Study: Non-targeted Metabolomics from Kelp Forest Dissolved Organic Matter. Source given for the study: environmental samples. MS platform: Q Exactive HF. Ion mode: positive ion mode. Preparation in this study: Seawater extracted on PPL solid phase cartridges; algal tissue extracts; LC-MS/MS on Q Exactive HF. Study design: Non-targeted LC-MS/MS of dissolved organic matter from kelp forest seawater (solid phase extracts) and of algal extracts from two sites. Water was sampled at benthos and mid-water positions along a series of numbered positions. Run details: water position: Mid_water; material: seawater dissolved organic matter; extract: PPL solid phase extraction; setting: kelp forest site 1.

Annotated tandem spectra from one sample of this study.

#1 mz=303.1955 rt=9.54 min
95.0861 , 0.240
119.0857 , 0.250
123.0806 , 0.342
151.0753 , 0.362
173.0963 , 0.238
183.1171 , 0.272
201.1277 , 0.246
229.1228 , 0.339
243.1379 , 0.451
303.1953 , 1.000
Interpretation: Ion formula C19H27O3+; adduct and structure open. (p = 1.00).
Peak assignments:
  95.0861: C7H11+
  119.0857: C9H11+
  123.0806: C8H11O+
  151.0753: C9H11O2+
  173.0963: C12H13O+
  183.1171: C14H15+
  201.1277: C14H17O+
  229.1228: C15H17O2+ (C4H10O lost)
  243.1379: C16H19O2+ (C3H8O lost)
  303.1953: precursor

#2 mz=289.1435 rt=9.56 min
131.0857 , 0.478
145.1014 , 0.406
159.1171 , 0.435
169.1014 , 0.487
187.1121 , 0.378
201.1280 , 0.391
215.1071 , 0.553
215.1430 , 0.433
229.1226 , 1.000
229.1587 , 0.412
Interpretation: Ion formula C17H21O4+; adduct and structure open. (p = 0.99).
Peak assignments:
  131.0857: C10H11+
  145.1014: C11H13+
  159.1171: C12H15+
  169.1014: C13H13+
  187.1121: C13H15O+
  201.1280: C14H17O+ (C3H4O3 lost)
  215.1071: C14H15O2+ (C3H6O2 lost)
  215.1430: C15H19O+ (C2H2O3 lost)
  229.1226: C15H17O2+ (C2H4O2 lost)

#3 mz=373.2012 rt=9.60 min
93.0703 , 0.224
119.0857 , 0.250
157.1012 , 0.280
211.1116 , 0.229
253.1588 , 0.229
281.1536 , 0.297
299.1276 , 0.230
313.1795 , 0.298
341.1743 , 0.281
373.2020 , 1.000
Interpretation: Ion formula C22H29O5+; adduct and structure open. (p = 1.00).
Peak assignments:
  93.0703: C7H9+
  119.0857: C9H11+
  157.1012: C12H13+
  211.1116: C15H15O+
  253.1588: C18H21O+
  281.1536: C19H21O2+ (C3H8O3 lost)
  299.1276: C18H19O4+ (C4H10O lost)
  313.1795: C20H25O3+ (C2H4O2 lost)
  373.2020: precursor

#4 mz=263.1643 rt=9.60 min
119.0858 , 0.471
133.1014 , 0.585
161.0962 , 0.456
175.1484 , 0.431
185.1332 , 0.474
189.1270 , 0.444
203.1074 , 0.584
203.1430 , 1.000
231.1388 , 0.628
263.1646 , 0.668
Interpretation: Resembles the [M+H]+ spectrum of Damsin (C=C1C(=O)OC2C1CCC(C)C1CCC(=O)C12C, m/z 249.1485); the precursor differs by +CH2. So [M+H]+ of C16H22O3. Reads as one more CH2 (methylated form or homolog). Treat the relationship as a lead only.
Peak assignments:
  119.0858: C9H11+
  133.1014: C10H13+
  161.0962: C11H13O+
  175.1484: C13H19+ (C3H4O3 lost)
  185.1332: C14H17+ (C2H6O3 lost)
  189.1270: C13H17O+ (C3H6O2 lost)
  203.1074: C13H15O2+ (C3H8O lost)
  203.1430: C14H19O+ (C2H4O2 lost)
  231.1388: C15H19O2+ (CH4O lost)
  263.1646: precursor

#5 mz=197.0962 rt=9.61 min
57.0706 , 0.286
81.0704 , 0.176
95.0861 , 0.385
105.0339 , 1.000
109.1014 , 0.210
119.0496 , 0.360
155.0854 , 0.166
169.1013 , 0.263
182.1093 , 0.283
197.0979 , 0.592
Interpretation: Ion formula C14H13O+; adduct and structure open. (p = 1.00).
Peak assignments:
  81.0704: C6H9+
  105.0339: C7H5O+ (C7H8 lost)
  119.0496: C8H7O+ (C6H6 lost)
  155.0854: C12H11+ (C2H2O lost)
  169.1013: C13H13+ (CO lost)
  197.0979: precursor

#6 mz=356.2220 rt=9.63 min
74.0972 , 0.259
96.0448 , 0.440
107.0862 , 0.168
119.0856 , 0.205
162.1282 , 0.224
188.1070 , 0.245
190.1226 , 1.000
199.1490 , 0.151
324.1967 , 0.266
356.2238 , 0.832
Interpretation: Ion formula C22H30NO3+; adduct and structure open. (p = 1.00).
Peak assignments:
  74.0972: C4H12N+
  96.0448: C5H6NO+
  107.0862: C8H11+
  119.0856: C9H11+
  162.1282: C11H16N+
  188.1070: C12H14NO+
  190.1226: C12H16NO+
  199.1490: C15H19+
  324.1967: C21H26NO2+ (CH4O lost)
  356.2238: precursor

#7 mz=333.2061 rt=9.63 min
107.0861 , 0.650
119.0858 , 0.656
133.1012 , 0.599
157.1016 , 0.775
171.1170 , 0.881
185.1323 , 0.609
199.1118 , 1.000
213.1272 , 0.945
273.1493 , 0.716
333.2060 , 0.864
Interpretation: Likely formula C20H28O4 ([M+H]+, ion C20H29O4+). (p = 0.83).
Peak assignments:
  107.0861: C8H11+
  119.0858: C9H11+
  133.1012: C10H13+
  157.1016: C12H13+
  171.1170: C13H15+
  185.1323: C14H17+
  199.1118: C14H15O+
  213.1272: C15H17O+
  273.1493: C17H21O3+ (C3H8O lost)
  333.2060: precursor

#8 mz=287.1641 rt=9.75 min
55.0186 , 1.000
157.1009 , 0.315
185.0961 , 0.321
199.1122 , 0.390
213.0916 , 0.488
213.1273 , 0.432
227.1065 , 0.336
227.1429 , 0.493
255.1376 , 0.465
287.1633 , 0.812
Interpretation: Ion formula C18H23O3+; adduct and structure open. (p = 0.99).
Peak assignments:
  55.0186: C3H3O+
  157.1009: C12H13+
  185.0961: C13H13O+
  199.1122: C14H15O+ (C4H8O2 lost)
  213.0916: C14H13O2+ (C4H10O lost)
  213.1273: C15H17O+ (C3H6O2 lost)
  227.1065: C15H15O2+ (C3H8O lost)
  227.1429: C16H19O+ (C2H4O2 lost)
  255.1376: C17H19O2+ (CH4O lost)
  287.1633: precursor

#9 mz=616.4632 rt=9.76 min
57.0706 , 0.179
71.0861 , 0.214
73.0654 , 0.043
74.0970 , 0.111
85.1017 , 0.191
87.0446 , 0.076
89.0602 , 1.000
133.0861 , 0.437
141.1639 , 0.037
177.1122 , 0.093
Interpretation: Likely formula C30H62O11 ([M+NH4]+, ion C30H66NO11+). Class: Organooxygen compounds. (p = 0.98).
Peak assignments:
  57.0706: C4H9+
  71.0861: C5H11+
  73.0654: C4H9O+
  85.1017: C6H13+
  87.0446: C4H7O2+
  89.0602: C4H9O2+
  133.0861: C6H13O3+
  177.1122: C8H17O4+
Possible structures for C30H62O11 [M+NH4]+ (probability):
  CCCCCCCCCCOCCOCCOCCOCCOCCOCCOCCOCCOCCOCCO 46%
  none of these 54%

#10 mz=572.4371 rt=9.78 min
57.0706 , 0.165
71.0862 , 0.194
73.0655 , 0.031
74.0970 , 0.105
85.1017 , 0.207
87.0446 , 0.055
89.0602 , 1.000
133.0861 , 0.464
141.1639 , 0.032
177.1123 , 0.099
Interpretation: Ion formula C28H62NO10+; adduct and structure open. Class: Organooxygen compounds. (p = 1.00).
Peak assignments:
  57.0706: C4H9+
  71.0862: C5H11+
  85.1017: C6H13+
  87.0446: C4H7O2+
  89.0602: C4H9O2+
  133.0861: C6H13O3+
  177.1123: C8H17O4+

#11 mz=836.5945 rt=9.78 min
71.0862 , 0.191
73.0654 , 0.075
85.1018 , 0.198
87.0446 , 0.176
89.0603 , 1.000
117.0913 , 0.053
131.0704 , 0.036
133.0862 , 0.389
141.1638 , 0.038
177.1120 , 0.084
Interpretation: Likely formula C40H82O16 ([M+NH4]+, ion C40H86NO16+). Class: Organooxygen compounds. (p = 0.91).
Peak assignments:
  71.0862: C5H11+
  73.0654: C4H9O+
  85.1018: C6H13+
  87.0446: C4H7O2+
  89.0603: C4H9O2+
  117.0913: C6H13O2+
  133.0862: C6H13O3+
  177.1120: C8H17O4+
Possible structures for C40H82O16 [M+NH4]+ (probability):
  CCCCCCCCCCOCCOCCOCCOCCOCCOCCOCCOCCOCCOCCOCCOCCOCCOCCOCCO 48%
  none of these 52%

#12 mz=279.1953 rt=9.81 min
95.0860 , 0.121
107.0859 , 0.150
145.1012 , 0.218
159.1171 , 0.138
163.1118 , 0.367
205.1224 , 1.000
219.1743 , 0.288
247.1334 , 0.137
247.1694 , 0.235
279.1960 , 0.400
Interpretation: Ion formula C17H27O3+; adduct and structure open. (p = 1.00).
Peak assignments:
  95.0860: C7H11+
  107.0859: C8H11+
  145.1012: C11H13+
  159.1171: C12H15+
  163.1118: C11H15O+
  205.1224: C13H17O2+ (C4H10O lost)
  219.1743: C15H23O+ (C2H4O2 lost)
  247.1694: C16H23O2+ (CH4O lost)
  279.1960: precursor

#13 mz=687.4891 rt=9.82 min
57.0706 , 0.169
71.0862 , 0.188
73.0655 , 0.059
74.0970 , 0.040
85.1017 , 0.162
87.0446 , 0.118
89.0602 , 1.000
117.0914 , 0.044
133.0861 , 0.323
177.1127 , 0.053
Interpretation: Ion formula C34H71O13+; adduct and structure open. Class: Organooxygen compounds. (p = 0.96).
Peak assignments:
  57.0706: C4H9+
  71.0862: C5H11+
  73.0655: C4H9O+
  85.1017: C6H13+
  87.0446: C4H7O2+
  89.0602: C4H9O2+
  117.0914: C6H13O2+
  133.0861: C6H13O3+
  177.1127: C8H17O4+

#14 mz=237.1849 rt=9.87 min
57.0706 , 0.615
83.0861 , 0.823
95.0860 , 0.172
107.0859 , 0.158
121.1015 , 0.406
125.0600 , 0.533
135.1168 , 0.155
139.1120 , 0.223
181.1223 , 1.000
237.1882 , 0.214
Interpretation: Likely formula C15H24O2 ([M+H]+, ion C15H25O2+). Class: Prenol lipids. (p = 0.97).
Peak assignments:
  57.0706: C4H9+
  83.0861: C6H11+
  95.0860: C7H11+
  107.0859: C8H11+
  121.1015: C9H13+
  125.0600: C7H9O2+
  135.1168: C10H15+
  139.1120: C9H15O+ (C6H10O lost)
  181.1223: C11H17O2+ (C4H8 lost)

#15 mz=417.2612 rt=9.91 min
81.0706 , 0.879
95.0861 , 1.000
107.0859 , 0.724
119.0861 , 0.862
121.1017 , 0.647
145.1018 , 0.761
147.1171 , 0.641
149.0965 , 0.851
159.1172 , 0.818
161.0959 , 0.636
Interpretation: Ion formula C18H42O8P+; adduct and structure open. Another ion of the same compound would help confirm this. (p = 0.90).
Peak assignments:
  81.0706: C6H9+
  95.0861: C7H11+
  107.0859: C8H11+
  119.0861: C9H11+
  121.1017: C9H13+
  145.1018: C11H13+
  147.1171: C11H15+
  149.0965: C10H13O+
  159.1172: C12H15+
  161.0959: C11H13O+

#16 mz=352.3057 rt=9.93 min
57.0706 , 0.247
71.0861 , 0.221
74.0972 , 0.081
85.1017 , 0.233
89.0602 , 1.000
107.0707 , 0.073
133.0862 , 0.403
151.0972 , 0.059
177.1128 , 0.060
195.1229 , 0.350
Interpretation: Likely formula C18H38O5 ([M+NH4]+, ion C18H42NO5+). Class: Organooxygen compounds. (p = 0.97).
Peak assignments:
  57.0706: C4H9+
  71.0861: C5H11+
  85.1017: C6H13+
  107.0707: C4H11O3+
  151.0972: C6H15O4+
  195.1229: C8H19O5+
Possible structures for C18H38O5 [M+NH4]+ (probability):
  2-[2-[2-(2-decoxyethoxy)ethoxy]ethoxy]ethanol, CCCCCCCCCCOCCOCCOCCOCCO 44%
  2-[2-[2-[2-(8-methylnonoxy)ethoxy]ethoxy]ethoxy]ethanol, CC(C)CCCCCCCOCCOCCOCCOCCO 4%
  none of these 52%

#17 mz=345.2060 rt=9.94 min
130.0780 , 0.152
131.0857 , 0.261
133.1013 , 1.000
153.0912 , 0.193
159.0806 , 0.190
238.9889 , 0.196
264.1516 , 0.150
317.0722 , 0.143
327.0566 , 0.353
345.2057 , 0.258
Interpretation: Ion formula C21H29O4+; adduct and structure open. (p = 1.00).
Peak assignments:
  130.0780: C10H10+•
  131.0857: C10H11+
  133.1013: C10H13+
  153.0912: C9H13O2+
  159.0806: C11H11O+
  264.1516: C19H20O+•
  345.2057: precursor

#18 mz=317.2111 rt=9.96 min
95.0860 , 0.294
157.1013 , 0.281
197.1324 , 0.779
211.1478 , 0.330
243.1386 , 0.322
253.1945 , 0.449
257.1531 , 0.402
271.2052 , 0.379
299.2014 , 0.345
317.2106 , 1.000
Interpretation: Ion formula C20H29O3+; adduct and structure open. (p = 1.00).
Peak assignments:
  95.0860: C7H11+
  157.1013: C12H13+
  197.1324: C15H17+
  211.1478: C16H19+
  243.1386: C16H19O2+ (C4H10O lost)
  257.1531: C17H21O2+ (C3H8O lost)
  271.2052: C19H27O+ (CH2O2 lost)
  299.2014: C20H27O2+ (H2O lost)
  317.2106: precursor

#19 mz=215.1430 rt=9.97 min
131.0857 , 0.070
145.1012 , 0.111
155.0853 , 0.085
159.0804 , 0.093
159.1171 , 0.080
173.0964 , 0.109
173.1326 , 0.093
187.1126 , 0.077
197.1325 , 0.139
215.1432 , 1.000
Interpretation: Ion formula C15H19O+; adduct and structure open. Class: Prenol lipids. (p = 1.00).
Peak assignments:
  131.0857: C10H11+ (C5H8O lost)
  145.1012: C11H13+ (C4H6O lost)
  155.0853: C12H11+ (C3H8O lost)
  159.0804: C11H11O+ (C4H8 lost)
  159.1171: C12H15+ (C3H4O lost)
  173.0964: C12H13O+ (C3H6 lost)
  173.1326: C13H17+ (C2H2O lost)
  187.1126: C13H15O+ (C2H4 lost)
  197.1325: C15H17+ (H2O lost)
  215.1432: precursor

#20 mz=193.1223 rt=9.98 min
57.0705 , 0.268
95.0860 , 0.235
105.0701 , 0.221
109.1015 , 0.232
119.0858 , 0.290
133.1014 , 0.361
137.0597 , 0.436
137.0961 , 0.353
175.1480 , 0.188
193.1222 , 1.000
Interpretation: Ion formula C12H17O2+; adduct and structure open. (p = 0.99).
Peak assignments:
  57.0705: C4H9+
  95.0860: C7H11+ (C5H6O2 lost)
  105.0701: C8H9+ (C4H8O2 lost)
  109.1015: C8H13+ (C4H4O2 lost)
  119.0858: C9H11+ (C3H6O2 lost)
  133.1014: C10H13+ (C2H4O2 lost)
  137.0597: C8H9O2+ (C4H8 lost)
  137.0961: C9H13O+ (C3H4O lost)
  193.1222: precursor

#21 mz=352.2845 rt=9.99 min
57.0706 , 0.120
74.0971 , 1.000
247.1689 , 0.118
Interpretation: Ion formula C21H38NO3+; adduct and structure open. (p = 0.99).
Peak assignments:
  57.0706: C4H9+

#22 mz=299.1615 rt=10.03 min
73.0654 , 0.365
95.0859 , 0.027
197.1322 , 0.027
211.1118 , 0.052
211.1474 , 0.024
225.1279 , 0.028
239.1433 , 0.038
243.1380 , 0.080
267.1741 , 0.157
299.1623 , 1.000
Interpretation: Ion formula C17H24NaO3+; adduct and structure open. Another ion of the same compound would help confirm this. (p = 0.98).
Peak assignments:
  73.0654: C4H9O+
  95.0859: C7H11+
  197.1322: C15H17+
  211.1118: C15H15O+ (C2H9NaO2 lost)
  225.1279: C16H17O+ (CH7NaO2 lost)
  239.1433: C17H19O+ (H5NaO2 lost)
  243.1380: C16H19O2+ (CH5NaO lost)
  299.1623: precursor

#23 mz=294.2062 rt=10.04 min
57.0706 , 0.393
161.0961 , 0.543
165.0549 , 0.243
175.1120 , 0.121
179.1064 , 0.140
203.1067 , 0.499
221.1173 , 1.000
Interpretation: Ion formula C17H28NO3+; adduct and structure open. Class: Benzene and substituted derivatives. (p = 1.00).
Peak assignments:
  57.0706: C4H9+
  161.0961: C11H13O+
  165.0549: C9H9O3+
  175.1120: C12H15O+
  179.1064: C11H15O2+
  221.1173: C13H17O3+ (C4H11N lost)

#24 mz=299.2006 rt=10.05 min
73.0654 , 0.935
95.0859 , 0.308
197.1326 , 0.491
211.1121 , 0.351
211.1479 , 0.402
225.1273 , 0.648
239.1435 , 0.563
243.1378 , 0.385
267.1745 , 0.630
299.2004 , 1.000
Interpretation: Ion formula C20H27O2+; adduct and structure open. (p = 1.00).
Peak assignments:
  73.0654: C4H9O+
  95.0859: C7H11+
  197.1326: C15H17+
  211.1121: C15H15O+ (C5H12O lost)
  211.1479: C16H19+ (C4H8O2 lost)
  225.1273: C16H17O+ (C4H10O lost)
  239.1435: C17H19O+ (C3H8O lost)
  243.1378: C16H19O2+ (C4H8 lost)
  267.1745: C19H23O+ (CH4O lost)
  299.2004: precursor

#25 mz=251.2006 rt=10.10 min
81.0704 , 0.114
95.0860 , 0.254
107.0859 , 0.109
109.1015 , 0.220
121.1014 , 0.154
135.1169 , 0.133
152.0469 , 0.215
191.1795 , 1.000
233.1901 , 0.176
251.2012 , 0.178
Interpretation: Likely formula C16H26O2 ([M+H]+, ion C16H27O2+). (p = 0.79).
Peak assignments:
  81.0704: C6H9+
  95.0860: C7H11+
  107.0859: C8H11+
  109.1015: C8H13+
  121.1014: C9H13+
  135.1169: C10H15+
  191.1795: C14H23+ (C2H4O2 lost)
  233.1901: C16H25O+ (H2O lost)
  251.2012: precursor
Possible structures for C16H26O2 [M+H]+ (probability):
  Sclareolide, CC1(C)CCCC2(C)C1CCC1(C)OC(=O)CC12 25%
  CC1CCC2C(C)(C)CCCC23CC(=O)OC13C 7%
  CC1CCC2=C(CCCC2(C)C)C1(C)CC(=O)O 4%
  CC1(C)CCCC2(C)C3CCC(=O)OC3CCC12 3%
  none of these 61%

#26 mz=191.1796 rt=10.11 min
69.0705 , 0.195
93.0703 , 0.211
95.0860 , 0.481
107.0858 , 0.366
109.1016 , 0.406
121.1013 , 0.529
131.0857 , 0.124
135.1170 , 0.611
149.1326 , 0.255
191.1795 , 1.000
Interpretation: Ion formula C14H23+; adduct and structure open. (p = 1.00).
Peak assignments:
  69.0705: C5H9+
  93.0703: C7H9+ (C7H14 lost)
  95.0860: C7H11+ (C7H12 lost)
  107.0858: C8H11+ (C6H12 lost)
  109.1016: C8H13+ (C6H10 lost)
  121.1013: C9H13+ (C5H10 lost)
  135.1170: C10H15+ (C4H8 lost)
  149.1326: C11H17+ (C3H6 lost)
  191.1795: precursor

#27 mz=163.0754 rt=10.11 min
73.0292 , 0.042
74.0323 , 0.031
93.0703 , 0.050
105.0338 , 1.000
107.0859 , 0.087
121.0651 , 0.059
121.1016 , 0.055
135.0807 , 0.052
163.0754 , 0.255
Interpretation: Ion formula C10H11O2+; adduct and structure open. (p = 1.00).
Peak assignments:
  73.0292: C3H5O2+ (C7H6 lost)
  93.0703: C7H9+ (C3H2O2 lost)
  105.0338: C7H5O+ (C3H6O lost)
  107.0859: C8H11+ (C2O2 lost)
  121.0651: C8H9O+ (C2H2O lost)
  135.0807: C9H11O+ (CO lost)
  163.0754: precursor

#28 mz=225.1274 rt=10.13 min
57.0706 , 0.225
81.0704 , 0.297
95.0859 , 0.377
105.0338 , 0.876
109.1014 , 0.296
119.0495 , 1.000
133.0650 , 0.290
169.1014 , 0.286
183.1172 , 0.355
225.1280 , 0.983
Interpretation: Ion formula C16H17O+; adduct and structure open. (p = 0.99).
Peak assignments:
  57.0706: C4H9+
  81.0704: C6H9+
  95.0859: C7H11+
  105.0338: C7H5O+
  109.1014: C8H13+
  119.0495: C8H7O+
  133.0650: C9H9O+ (C7H8 lost)
  169.1014: C13H13+ (C3H4O lost)
  183.1172: C14H15+ (C2H2O lost)
  225.1280: precursor

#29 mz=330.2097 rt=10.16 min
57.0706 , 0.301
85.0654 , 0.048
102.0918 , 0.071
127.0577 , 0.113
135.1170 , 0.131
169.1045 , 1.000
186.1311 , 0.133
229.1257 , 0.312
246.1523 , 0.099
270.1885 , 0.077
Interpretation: Likely formula C17H31NO3S ([M+H]+, ion C17H32NO3S+). Class: Carboxylic acids and derivatives. (p = 0.91).
Peak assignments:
  57.0706: C4H9+
  85.0654: C5H9O+
  102.0918: C5H12NO+
  127.0577: C7H11S+
  135.1170: C10H15+
  169.1045: C10H17S+
  186.1311: C10H20NS+
  229.1257: C12H21O2S+
  246.1523: C12H24NO2S+ (C5H8O lost)
  270.1885: C15H28NOS+ (C2H4O2 lost)

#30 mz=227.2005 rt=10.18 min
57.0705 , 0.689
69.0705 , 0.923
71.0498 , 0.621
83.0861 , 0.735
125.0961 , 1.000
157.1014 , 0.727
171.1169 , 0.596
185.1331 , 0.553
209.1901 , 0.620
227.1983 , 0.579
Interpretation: Ion formula C14H27O2+; adduct and structure open. Possibly formed in the source. (p = 1.00).
Peak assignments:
  57.0705: C4H9+
  69.0705: C5H9+
  71.0498: C4H7O+
  83.0861: C6H11+
  125.0961: C8H13O+
  209.1901: C14H25O+ (H2O lost)
  227.1983: precursor

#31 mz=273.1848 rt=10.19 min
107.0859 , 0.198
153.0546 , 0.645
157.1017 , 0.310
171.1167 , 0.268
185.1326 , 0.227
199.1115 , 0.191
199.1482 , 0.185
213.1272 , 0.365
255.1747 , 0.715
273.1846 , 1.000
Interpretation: Ion formula C18H25O2+; adduct and structure open. (p = 1.00).
Peak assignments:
  107.0859: C8H11+
  157.1017: C12H13+
  171.1167: C13H15+
  185.1326: C14H17+ (C4H8O2 lost)
  199.1115: C14H15O+ (C4H10O lost)
  199.1482: C15H19+ (C3H6O2 lost)
  213.1272: C15H17O+ (C3H8O lost)
  255.1747: C18H23O+ (H2O lost)
  273.1846: precursor

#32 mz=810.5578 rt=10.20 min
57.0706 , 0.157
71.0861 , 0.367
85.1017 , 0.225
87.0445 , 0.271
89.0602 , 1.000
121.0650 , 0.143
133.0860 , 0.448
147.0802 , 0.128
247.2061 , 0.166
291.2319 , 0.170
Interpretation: Likely formula C41H76O14 ([M+NH4]+, ion C41H80NO14+). Class: Phenol ethers. (p = 0.93).
Peak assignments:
  57.0706: C4H9+
  71.0861: C5H11+
  85.1017: C6H13+
  87.0445: C4H7O2+
  89.0602: C4H9O2+
  121.0650: C8H9O+
  133.0860: C6H13O3+
  147.0802: C10H11O+
  247.2061: C17H27O+
  291.2319: C19H31O2+
Possible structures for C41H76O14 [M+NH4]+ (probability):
  CCCCCCCCCc1ccc(OCCOCCOCCOCCOCCOCCOCCOCCOCCOCCOCCOCCOCCO)cc1 46%
  CCCCCCC(C)(C)c1ccc(OCCOCCOCCOCCOCCOCCOCCOCCOCCOCCOCCOCCOCCO)cc1 7%
  CCC(C)CCC(CC)c1ccc(OCCOCCOCCOCCOCCOCCOCCOCCOCCOCCOCCOCCOCCO)cc1 5%
  CCCCCC(C)(CC)c1ccc(OCCOCCOCCOCCOCCOCCOCCOCCOCCOCCOCCOCCOCCO)cc1 4%
  none of these 38%

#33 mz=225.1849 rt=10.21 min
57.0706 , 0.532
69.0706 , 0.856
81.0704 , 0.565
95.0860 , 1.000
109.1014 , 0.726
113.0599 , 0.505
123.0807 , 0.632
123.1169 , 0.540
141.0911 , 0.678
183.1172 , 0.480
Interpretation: Ion formula C14H25O2+; adduct and structure open. (p = 0.99).
Peak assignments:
  57.0706: C4H9+
  69.0706: C5H9+
  81.0704: C6H9+
  95.0860: C7H11+
  109.1014: C8H13+
  113.0599: C6H9O2+
  123.0807: C8H11O+
  123.1169: C9H15+
  141.0911: C8H13O2+ (C6H12 lost)

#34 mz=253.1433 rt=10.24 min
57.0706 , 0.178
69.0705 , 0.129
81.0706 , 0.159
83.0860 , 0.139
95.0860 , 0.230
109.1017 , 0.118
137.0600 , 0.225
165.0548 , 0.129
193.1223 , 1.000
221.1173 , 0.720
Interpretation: Ion formula C14H21O4+; adduct and structure open. Possibly formed in the source. (p = 1.00).
Peak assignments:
  57.0706: C4H9+
  69.0705: C5H9+
  81.0706: C6H9+
  83.0860: C6H11+
  95.0860: C7H11+
  109.1017: C8H13+
  137.0600: C8H9O2+
  165.0548: C9H9O3+ (C5H12O lost)
  193.1223: C12H17O2+ (C2H4O2 lost)
  221.1173: C13H17O3+ (CH4O lost)

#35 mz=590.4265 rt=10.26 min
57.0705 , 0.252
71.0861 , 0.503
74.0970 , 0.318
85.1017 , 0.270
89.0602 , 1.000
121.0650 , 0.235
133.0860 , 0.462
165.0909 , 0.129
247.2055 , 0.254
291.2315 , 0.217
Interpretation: Ion formula C31H60NO9+; adduct and structure open. Class: Phenol ethers. (p = 1.00).
Peak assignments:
  57.0705: C4H9+
  71.0861: C5H11+
  85.1017: C6H13+
  121.0650: C8H9O+
  165.0909: C10H13O2+
  247.2055: C17H27O+
  291.2315: C19H31O2+

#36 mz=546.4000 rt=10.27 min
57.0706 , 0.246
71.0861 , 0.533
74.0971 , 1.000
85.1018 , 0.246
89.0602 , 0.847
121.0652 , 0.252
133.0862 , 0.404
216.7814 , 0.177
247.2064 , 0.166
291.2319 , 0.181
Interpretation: Ion formula C29H56NO8+; adduct and structure open. Class: Phenol ethers. (p = 1.00).
Peak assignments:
  57.0706: C4H9+
  71.0861: C5H11+
  85.1018: C6H13+
  121.0652: C8H9O+
  247.2064: C17H27O+
  291.2319: C19H31O2+

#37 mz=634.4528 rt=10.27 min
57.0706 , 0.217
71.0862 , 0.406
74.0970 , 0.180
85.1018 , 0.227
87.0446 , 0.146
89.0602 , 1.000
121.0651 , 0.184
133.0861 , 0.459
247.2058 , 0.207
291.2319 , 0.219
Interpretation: Ion formula C33H64NO10+; adduct and structure open. (p = 1.00).
Peak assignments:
  57.0706: C4H9+
  71.0862: C5H11+
  85.1018: C6H13+
  87.0446: C4H7O2+
  89.0602: C4H9O2+
  121.0651: C8H9O+
  133.0861: C6H13O3+
  247.2058: C17H27O+
  291.2319: C19H31O2+

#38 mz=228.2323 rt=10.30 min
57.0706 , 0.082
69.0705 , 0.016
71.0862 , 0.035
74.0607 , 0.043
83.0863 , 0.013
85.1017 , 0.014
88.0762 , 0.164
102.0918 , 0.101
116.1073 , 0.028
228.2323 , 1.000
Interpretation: [M+H]+ of C14H29NO: Tetradecanamide, CCCCCCCCCCCCCC(N)=O, or an isomer much like it. Class: Fatty Acyls. (p = 0.93).
Peak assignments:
  57.0706: C4H9+
  69.0705: C5H9+
  71.0862: C5H11+
  74.0607: C3H8NO+
  83.0863: C6H11+
  85.1017: C6H13+
  88.0762: C4H10NO+
  102.0918: C5H12NO+
  116.1073: C6H14NO+
  228.2323: precursor
Possible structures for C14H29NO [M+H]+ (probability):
  Tetradecanamide, CCCCCCCCCCCCCC(N)=O 93%
  none of these 7%
